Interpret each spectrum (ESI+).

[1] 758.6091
57.034 38 C3H5O+
57.070 71 C4H9+
59.050 27 C3H7O+
71.086 75 C5H11+
76.091 5
85.101 54 C6H13+
86.097 5
87.044 5 C4H7O2+
92.121 4
184.073 100 C5H15NO4P+
617.588 36 C41H77O3+
618.592 5
739.616 5
Interpretation: Formula only (level 4): ion C43H85NO7P+; adduct uncertain. Observed at 9.1 min.

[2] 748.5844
86.097 5 C5H12N+
184.073 100 C5H15NO4P+
185.077 5
186.078 6
310.310 59 C20H40NO+
311.315 6
341.307 19 C24H39N+•
534.409 4
Interpretation: Level 3: PC 33:0 | C41H82NO8P | [M+H]+. Observed at 9.2 min.

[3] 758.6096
57.034 32 C3H5O+
57.070 69 C4H9+
64.994 6
71.086 74 C5H11+
85.101 51 C6H13+
86.097 12 C5H12N+
87.937 6
91.930 10
139.968 6
154.953 6
184.074 100 C5H15NO4P+
287.834 9
344.295 6 C23H38NO+
361.818 6
366.003 7
438.182 8
617.586 38 C41H77O3+
677.220 7
Interpretation: Formula only (level 4): ion C43H85NO7P+; adduct uncertain. Observed at 11.8 min.

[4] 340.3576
57.070 5 C4H9+
71.086 3 C5H11+
85.025 3
88.076 12 C4H10NO+
102.091 12 C5H12NO+
124.017 3
130.122 4 C7H16NO+
187.085 4
340.358 100 C22H46NO+ (precursor)
Interpretation: Ion C22H46NO+, likely [M+H]+ of C22H45NO; structure open. Confidence 0.95. Observed at 9.5 min.
Chance of each structure for C22H45NO [M+H]+: Docosanamide, CCCCCCCCCCCCCCCCCCCCCC(N)=O: 10% | 4-octadecylmorpholine, CCCCCCCCCCCCCCCCCCN1CCOCC1: 7% | not listed: 83%

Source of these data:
Source: Mus musculus
Instrument: Q Exactive
Method: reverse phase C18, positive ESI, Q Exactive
Material: duodenum
Extract: methanol-water (1:1)
Study: ABX 3D Mouse Plates 1-16
